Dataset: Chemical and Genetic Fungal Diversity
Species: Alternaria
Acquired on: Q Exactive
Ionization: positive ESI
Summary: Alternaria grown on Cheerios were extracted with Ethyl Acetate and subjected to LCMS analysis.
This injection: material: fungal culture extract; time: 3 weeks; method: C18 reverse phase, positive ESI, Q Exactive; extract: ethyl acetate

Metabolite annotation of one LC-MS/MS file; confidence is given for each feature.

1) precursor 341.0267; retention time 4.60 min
m/z 95.049 <3.5>; 95.086 <3.3>; 309.001 <100.0>; 310.004 <9.7>; 327.011 <21.3> C14H8NaO8+ (loss of CH2); 341.027 <37.5> precursor
Interpretation: Ion C15H10NaO8+, likely [M+Na]+ of C15H10O8; structure open. (p = 0.97).
Possible structures for C15H10O8 [M+Na]+ (probability): Lateropyrone, COC(=O)c1oc(=O)c2c(O)c3c(=O)cc(C)oc3cc2c1O 0.24; 4-O-Carbomethoxylamellicolic anhydride, COC(=O)c1c(O)c2c3c(c(O)cc(O)c3c1C)C(=O)OC2=O 0.15; something else 0.61

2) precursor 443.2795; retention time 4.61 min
m/z 67.054 <9.0> C5H7+; 84.081 <14.0>; 85.065 <28.2> C5H9O+; 95.049 <10.4> C6H7O+; 95.086 <11.1> C7H11+; 97.065 <9.2> C6H9O+; 107.086 <9.6> C8H11+; 109.101 <8.0> C8H13+; 113.060 <21.2> C6H9O2+; 121.065 <9.4> C8H9O+; 123.081 <10.4> C8H11O+; 137.096 <22.5> C9H13O+; 159.081 <9.5> C11H11O+; 159.117 <11.7> C12H15+; 161.096 <10.6> C11H13O+; 265.159 <31.7> C19H21O+; 283.169 <21.8> C19H23O2+; 295.206 <12.5> C21H27O+; 311.201 <9.2> C21H27O2+; 329.147 <8.7>; 349.216 <11.3> C24H29O2+ (loss of C3H10O3); 367.227 <16.2> C24H31O3+ (loss of C3H8O2); 389.247 <17.1> C27H33O2+ (loss of 3 H2O); 407.258 <64.7> C27H35O3+ (loss of 2 H2O); 408.260 <15.4>; 425.268 <67.6> C27H37O4+ (loss of H2O); 426.273 <15.4>; 443.277 <100.0> precursor
Interpretation: The ion is best explained as C27H39O5+.

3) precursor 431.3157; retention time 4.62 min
m/z 85.065 <7.0>; 107.086 <5.1> C8H11+; 109.101 <6.3> C8H13+; 113.060 <6.7>; 121.101 <10.0>; 133.101 <5.2> C10H13+; 145.101 <4.2> C11H13+; 147.117 <8.7> C11H15+; 157.101 <13.5> C12H13+; 159.117 <8.2> C12H15+; 171.117 <4.1> C13H15+; 175.112 <5.0> C12H15O+; 197.133 <3.4> C15H17+; 253.195 <49.6> C19H25+; 254.199 <5.8>; 271.206 <100.0> C19H27O+; 272.209 <12.0>; 355.263 <10.0>; 413.305 <36.3>; 414.308 <6.7>; 431.315 <17.4> precursor
Interpretation: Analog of diosgenin (CC1CCC2(OC1)OC1CC3C4CC=C5CC(O)CCC5(C)C4CCC3(C)C1C2C); mass difference +15.9949, +O. Formula C27H42O4, [M+H]+. Likely change: an extra oxygen (hydroxylated or oxidized form). Treat the relationship as a lead only.

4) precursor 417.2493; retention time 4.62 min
m/z 58.065 <28.5> C3H8N+; 115.087 <16.7> C5H11N2O+; 134.096 <100.0> C9H12N+; 135.100 <5.2>; 143.082 <55.8> C6H11N2O2+; 162.091 <4.3> C10H12NO+; 171.149 <4.2> C9H19N2O+; 180.102 <3.2>; 191.118 <3.1>; 199.144 <3.7>; 210.160 <4.4> C11H20N3O+; 219.113 <14.9> C12H15N2O2+; 238.155 <18.5> C12H20N3O2+; 247.180 <3.5>; 256.165 <6.2> C12H22N3O3+; 304.165 <29.7> C16H22N3O3+; 314.186 <5.1> C18H24N3O2+; 329.186 <5.8> C19H25N2O3+ (loss of C3H8N2O); 417.250 <14.2> precursor
Interpretation: Ion C22H33N4O4+, likely [M+H]+ of C22H32N4O4; structure open. (p = 1.00).
Possible structures for C22H32N4O4 [M+H]+ (probability): CC(C)CC1N=C(O)C(C)N(C)C(=O)CN=C(O)C(Cc2ccccc2)N(C)C1=O 0.14; CC(C)CC1NC(=O)C(Cc2ccccc2)N(C)C(=O)CNC(=O)C(C)N(C)C1=O (in silico) 0.03; something else 0.83

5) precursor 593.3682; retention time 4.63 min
m/z 67.054 <4.3> C5H7+; 85.028 <26.1> C4H5O2+; 85.065 <9.2> C5H9O+; 97.028 <6.8> C5H5O2+; 107.086 <8.2> C8H11+; 109.101 <10.2> C8H13+; 113.060 <9.7> C6H9O2+; 121.101 <10.4>; 127.039 <9.6> C6H7O3+; 131.086 <5.4> C10H11+; 133.101 <8.2> C10H13+; 143.086 <4.3> C11H11+; 145.050 <8.3> C6H9O4+; 145.101 <7.2> C11H13+; 147.117 <14.3> C11H15+; 157.101 <30.0> C12H13+; 159.117 <10.7> C12H15+; 171.117 <6.8> C13H15+; 197.132 <5.5> C15H17+; 253.195 <100.0> C19H25+; 254.198 <10.3>; 271.206 <38.4> C19H27O+; 395.294 <4.9> C27H39O2+; 433.258 <27.1> C25H37O6+; 517.316 <7.8> C30H45O7+ (loss of C3H8O2); 575.358 <29.4> C33H51O8+ (loss of H2O); 576.361 <6.6>; 593.368 <10.2> precursor
Interpretation: Composition C33H53O9+; not identified further. (p = 1.00)

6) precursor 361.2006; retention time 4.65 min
m/z 95.049 <38.0> C6H7O+; 95.086 <35.4> C7H11+; 107.086 <14.1> C8H11+; 119.086 <18.8> C9H11+; 121.101 <19.8>; 123.044 <79.3> C7H7O2+; 133.101 <14.6> C10H13+; 141.055 <24.9> C7H9O3+; 145.101 <27.6> C11H13+; 147.117 <27.1> C11H15+; 173.132 <14.6> C13H17+; 175.112 <14.1> C12H15O+; 175.148 <22.6> C13H19+; 185.133 <14.3> C14H17+; 201.091 <16.8> C13H13O2+; 201.127 <16.3> C14H17O+; 203.143 <45.2> C14H19O+; 215.143 <14.0> C15H19O+; 221.117 <14.1> C13H17O3+; 221.153 <21.9> C14H21O2+; 279.174 <24.6> C20H23O+ (loss of CH6O4); 297.185 <41.3> C20H25O2+ (loss of CH2O2 + H2O); 307.169 <18.6> C21H23O2+ (loss of 3 H2O); 315.195 <40.2> C20H27O3+ (loss of CH2O2); 325.180 <58.1> C21H25O3+ (loss of 2 H2O); 343.190 <100.0> C21H27O4+ (loss of H2O); 344.193 <15.9>; 361.201 <43.1> precursor
Interpretation: Composition C21H29O5+; not identified further. (p = 1.00)

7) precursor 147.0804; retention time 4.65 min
m/z 55.018 <6.1> C3H3O+ (loss of C7H8); 91.054 <46.5> C7H7+ (loss of C3H4O); 105.070 <5.8> C8H9+ (loss of C2H2O); 107.049 <4.8> C7H7O+ (loss of C3H4); 117.070 <9.9> C9H9+ (loss of CH2O); 118.065 <6.6>; 119.049 <15.0> C8H7O+ (loss of C2H4); 119.086 <87.4> C9H11+ (loss of CO); 120.089 <6.5>; 129.070 <6.2> C10H9+ (loss of H2O); 132.057 <3.6>; 147.080 <100.0> precursor
Interpretation: Composition C10H11O+; not identified further. (p = 1.00)

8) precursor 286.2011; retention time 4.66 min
m/z 81.070 <18.5> C6H9+; 93.070 <24.0> C7H9+; 95.086 <35.5> C7H11+; 99.081 <34.3> C6H11O+; 105.070 <18.1> C8H9+; 107.086 <44.9> C8H11+; 109.065 <20.5> C7H9O+; 111.080 <20.7> C7H11O+; 113.060 <100.0> C6H9O2+; 121.101 <29.5>; 133.101 <57.4> C10H13+; 135.117 <24.9> C10H15+; 139.075 <18.5> C8H11O2+; 149.133 <64.6> C11H17+; 159.117 <20.0> C12H15+; 161.096 <27.8>; 167.143 <19.2> C11H19O+; 173.133 <18.1> C13H17+; 175.039 <24.9>; 179.107 <52.5>; 187.148 <19.2> C14H19+ (loss of CH9NO4); 191.143 <33.1> C13H19O+ (loss of C2H9NO3); 195.138 <30.5> C12H19O2+ (loss of C3H9NO2); 205.159 <19.2> C14H21O+ (loss of CH7NO3); 215.143 <18.9> C15H19O+ (loss of H9NO3); 233.154 <61.8> C15H21O2+ (loss of 2 H2O + NH3); 251.164 <90.1> C15H23O3+ (loss of H2O + NH3); 269.175 <29.6> C15H25O4+ (loss of NH3)
Interpretation: Ion C15H28NO4+, likely [M+NH4]+ of C15H24O4; structure open. (p = 0.99)

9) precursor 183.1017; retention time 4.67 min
m/z 84.081 <4.6>; 95.049 <3.2>; 111.044 <4.7> C6H7O2+ (loss of C4H8O); 113.964 <4.7>; 119.086 <3.7>; 123.044 <14.9> C7H7O2+ (loss of C3H8O); 123.080 <3.4>; 125.060 <13.4> C7H9O2+ (loss of C3H6O); 137.096 <3.1>; 139.075 <16.7> C8H11O2+ (loss of C2H4O); 141.055 <100.0> C7H9O3+ (loss of C3H6); 142.058 <5.0>; 165.091 <17.5> C10H13O2+ (loss of H2O); 166.085 <4.4>; 167.070 <10.2> C9H11O3+ (loss of CH4); 183.102 <87.0> precursor
Interpretation: Ion C10H15O3+, likely [M+H]+ of C10H14O3; structure open. (p = 0.91)

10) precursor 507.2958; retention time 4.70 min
m/z 71.086 <5.9> C5H11+; 81.070 <11.9> C6H9+; 97.065 <4.9> C6H9O+; 109.065 <13.7> C7H9O+; 121.101 <4.6>; 127.075 <42.1> C7H11O2+; 161.096 <13.7> C11H13O+; 173.132 <3.9>; 187.076 <12.1> C12H11O2+; 187.111 <4.0>; 189.091 <39.9> C12H13O2+; 189.127 <5.5> C13H17O+; 191.107 <22.8> C12H15O2+; 191.143 <8.6> C13H19O+; 201.128 <7.6> C14H17O+; 215.107 <9.2> C14H15O2+; 217.122 <14.5> C14H17O2+; 219.138 <26.4> C14H19O2+; 229.123 <6.8> C15H17O2+; 247.133 <100.0> C15H19O3+; 248.137 <7.6>; 275.128 <8.1> C16H19O4+; 287.165 <8.4> C18H23O3+; 305.175 <4.5> C18H25O4+; 327.196 <8.3> C21H27O3+; 345.206 <78.7> C21H29O4+; 346.210 <7.3>; 363.217 <15.0> C21H31O5+
Interpretation: Composition C28H43O8+; not identified further. (p = 0.94)

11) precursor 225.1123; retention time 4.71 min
m/z 95.049 <7.4> C6H7O+; 113.060 <4.8> C6H9O2+; 123.044 <100.0> C7H7O2+; 124.048 <4.5>; 125.060 <3.5>; 135.044 <4.3> C8H7O2+ (loss of C4H10O2); 139.075 <6.1> C8H11O2+ (loss of C4H6O2); 141.055 <4.7> C7H9O3+ (loss of C5H8O); 165.091 <6.4> C10H13O2+ (loss of C2H4O2); 167.070 <4.3> C9H11O3+ (loss of C3H6O); 179.107 <3.6>; 183.102 <11.6> C10H15O3+ (loss of C2H2O); 184.097 <42.9>; 225.112 <12.3> precursor
Interpretation: Ion C12H17O4+, likely [M+H]+ of C12H16O4; structure open. (p = 0.96)

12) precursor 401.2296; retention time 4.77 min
m/z 177.052 <5.7> C8H10NaO3+; 247.167 <73.3> C14H24NaO2+; 248.170 <7.7>; 383.259 <2.6>; 401.230 <100.0> precursor
Interpretation: Ion C22H34NaO5+, likely [M+Na]+ of C22H34O5; structure open. (p = 0.97).
Possible structures for C22H34O5 [M+Na]+ (probability): Tricycloalternarene 7b, COC1CCC2=C(CC3C(C(C)CCC(O)C(C)(C)O)=CCC3(C)O2)C1=O 0.09; Tricycloalternarene 7a, COC1CCC(=O)C2=C1OC1(C)CC=C(C(C)CCC(O)C(C)(C)O)C1C2 0.07; something else 0.84

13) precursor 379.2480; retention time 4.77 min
m/z 81.070 <15.5> C6H9+; 95.049 <47.9> C6H7O+; 95.086 <15.3> C7H11+; 107.086 <14.5> C8H11+; 109.101 <34.7> C8H13+; 119.086 <23.1> C9H11+; 121.101 <38.4>; 123.044 <72.4> C7H7O2+; 125.060 <15.9> C7H9O2+; 127.112 <11.0> C8H15O+; 133.101 <17.1> C10H13+; 145.101 <23.0> C11H13+; 147.117 <20.3> C11H15+; 155.070 <48.0> C8H11O3+; 167.107 <11.6> C10H15O2+; 187.148 <35.3> C14H19+; 189.164 <69.9> C14H21+; 225.128 <17.4>; 235.133 <20.4> C14H19O3+; 243.138 <14.3>; 263.164 <12.0> C16H23O3+; 283.206 <12.8> C20H27O+ (loss of C2H8O4); 293.190 <16.4> C21H25O+ (loss of CH10O4); 311.200 <28.7> C21H27O2+ (loss of CH8O3); 343.227 <100.0> C22H31O3+ (loss of 2 H2O); 344.230 <14.4>; 361.238 <55.6> C22H33O4+ (loss of H2O); 379.250 <19.4> precursor
Interpretation: Composition C22H35O5+; not identified further. (p = 1.00)

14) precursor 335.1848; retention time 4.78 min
m/z 95.049 <52.1> C6H7O+; 119.086 <11.7> C9H11+; 121.101 <30.9>; 123.044 <75.0> C7H7O2+; 125.060 <10.9> C7H9O2+; 133.101 <11.2> C10H13+; 145.101 <18.3> C11H13+; 155.070 <34.1> C8H11O3+; 161.096 <33.6> C11H13O+; 163.112 <92.3> C11H15O+; 167.107 <38.0> C10H15O2+; 168.110 <27.2>; 175.112 <18.2> C12H15O+; 179.107 <15.5> C11H15O2+; 181.122 <58.3> C11H17O2+; 221.133 <13.5> C17H17+; 225.127 <20.6> C16H17O+; 239.143 <30.2> C17H19O+ (loss of C2H8O4); 243.138 <11.5> C16H19O2+ (loss of C3H8O3); 249.127 <17.1> C18H17O+ (loss of CH10O4); 257.081 <16.7>; 257.154 <46.9> C17H21O2+ (loss of C2H6O3); 267.138 <53.0> C18H19O2+ (loss of CH8O3); 285.149 <56.6> C18H21O3+ (loss of CH6O2); 299.165 <17.4> C19H23O3+ (loss of 2 H2O); 303.159 <24.7> C18H23O4+ (loss of CH4O); 317.175 <51.3> C19H25O4+ (loss of H2O); 335.185 <100.0> precursor
Interpretation: Composition C19H27O5+; not identified further. (p = 1.00)

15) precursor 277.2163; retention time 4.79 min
m/z 67.054 <16.3> C5H7+; 79.054 <12.3> C6H7+; 81.070 <28.4> C6H9+; 93.070 <27.9> C7H9+; 95.086 <32.3> C7H11+; 105.070 <11.4> C8H9+; 107.086 <24.1> C8H11+; 109.065 <7.5> C7H9O+; 109.101 <15.6> C8H13+; 119.086 <11.5> C9H11+; 121.101 <27.7>; 133.101 <12.8> C10H13+; 135.117 <47.1> C10H15+; 145.101 <7.6> C11H13+; 147.117 <12.2> C11H15+; 149.133 <23.3> C11H17+; 159.117 <9.9> C12H15+; 161.133 <8.8> C12H17+; 195.138 <7.5> C12H19O2+ (loss of C6H10); 226.952 <7.5>; 231.065 <14.7>; 231.138 <9.6>; 231.174 <8.2> C16H23O+ (loss of C2H6O); 235.988 <9.9>; 241.195 <9.0> C18H25+ (loss of 2 H2O); 259.060 <15.3>; 259.205 <13.4> C18H27O+ (loss of H2O); 277.216 <100.0> precursor
Interpretation: Composition C18H29O2+; not identified further. (p = 1.00)

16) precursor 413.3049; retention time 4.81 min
m/z 81.070 <3.3> C6H9+; 85.065 <3.2>; 95.049 <3.2> C6H7O+; 95.086 <3.3> C7H11+; 107.086 <3.6> C8H11+; 109.101 <5.9> C8H13+; 113.060 <4.1>; 121.101 <6.0>; 133.101 <4.3> C10H13+; 143.086 <3.0> C11H11+; 145.101 <4.9> C11H13+; 147.117 <9.7> C11H15+; 157.101 <9.5> C12H13+; 159.117 <7.8> C12H15+; 161.133 <3.5> C12H17+; 171.117 <5.9> C13H15+; 197.133 <3.3>; 213.164 <3.0> C16H21+; 215.179 <3.1> C16H23+; 228.105 <5.8>; 253.195 <100.0> C19H25+; 254.199 <13.5>; 271.206 <17.6> C19H27O+; 337.253 <5.1>; 395.294 <25.7> C27H39O2+ (loss of H2O); 396.298 <5.1>; 413.305 <23.8> precursor
Interpretation: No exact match. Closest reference: diosgenin, CC1CCC2(OC1)OC1CC3C4CC=C5CC(O)CCC5(C)C4CCC3(C)C1C2C ([M+H-H2O]+ 397.3101), shifted by +15.9949 (+O). That gives C27H41O3+. Treat the relationship as a lead only.

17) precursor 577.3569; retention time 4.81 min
m/z 100.112 <9.0> C6H14N+; 212.128 <4.8> C11H18NO3+; 251.137 <8.3> C11H20N2NaO3+; 252.120 <12.6> C11H19NNaO4+; 319.199 <4.0> C16H28N2NaO3+; 365.204 <82.4>; 366.208 <7.5>; 376.220 <14.0> C18H31N3NaO4+; 430.304 <17.6> C23H41N3NaO3+; 474.294 <100.0> C24H41N3NaO5+; 475.297 <12.6>; 492.305 <23.2> C24H43N3NaO6+ (loss of C4H7NO); 493.307 <3.1>; 577.357 <44.4> precursor
Interpretation: Ion C28H50N4NaO7+, likely [M+Na]+ of C28H50N4O7; structure open. (p = 0.94)

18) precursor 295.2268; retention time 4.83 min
m/z 55.055 <19.3> C4H7+; 67.054 <22.8> C5H7+; 71.086 <24.5> C5H11+; 81.070 <29.9> C6H9+; 93.070 <22.3> C7H9+; 95.086 <30.9> C7H11+; 99.080 <31.2> C6H11O+; 105.070 <25.2> C8H9+; 107.086 <24.8> C8H11+; 109.101 <25.1> C8H13+; 119.086 <29.1> C9H11+; 121.101 <24.3>; 133.101 <19.2> C10H13+; 135.117 <19.3> C10H15+; 145.101 <100.0> C11H13+; 151.112 <27.5> C10H15O+; 159.117 <83.2> C12H15+; 161.132 <18.4> C12H17+; 173.132 <20.1>; 182.045 <21.1>; 187.112 <55.2>; 205.122 <39.1>; 213.164 <37.6> C16H21+ (loss of C2H10O3); 231.175 <67.0> C16H23O+ (loss of C2H8O2); 249.124 <22.0>; 259.169 <96.0>; 277.180 <61.2>; 277.216 <60.3> C18H29O2+ (loss of H2O)
Interpretation: Composition C18H31O3+; not identified further. (p = 1.00)

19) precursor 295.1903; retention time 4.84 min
m/z 67.054 <29.8> C5H7+; 69.070 <19.3> C5H9+; 71.086 <24.2> C5H11+; 81.070 <34.4> C6H9+; 91.054 <19.8> C7H7+; 93.070 <29.7> C7H9+; 95.086 <43.7> C7H11+; 99.080 <30.9> C6H11O+; 105.070 <29.0> C8H9+; 107.086 <29.3> C8H11+; 109.101 <36.4> C8H13+; 119.086 <31.4> C9H11+; 121.101 <30.5>; 133.101 <20.6> C10H13+; 135.117 <22.0> C10H15+; 145.101 <98.4> C11H13+; 151.112 <30.0> C10H15O+; 159.117 <75.8> C12H15+; 161.133 <22.0> C12H17+; 187.112 <53.7>; 205.122 <34.5> C13H17O2+ (loss of C4H10O2); 213.164 <40.8> C16H21+ (loss of CH6O4); 231.174 <66.6> C16H23O+ (loss of CH2O2 + H2O); 249.124 <20.6>; 259.169 <100.0> C17H23O2+ (loss of 2 H2O); 277.180 <69.2> C17H25O3+ (loss of H2O); 277.216 <77.3>; 295.191 <28.0> precursor
Interpretation: Composition C17H27O4+; not identified further. (p = 1.00)

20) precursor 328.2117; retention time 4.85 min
m/z 100.076 <100.0> C5H10NO+; 101.060 <8.6> C5H9O2+; 118.086 <12.2> C5H12NO2+; 133.101 <3.1>; 147.117 <4.7> C11H15+; 165.127 <3.7>; 193.122 <4.1> C12H17O2+; 310.201 <10.1> C17H28NO4+ (loss of H2O); 328.212 <11.1> precursor
Interpretation: Composition C17H30NO5+; not identified further. (p = 0.98)
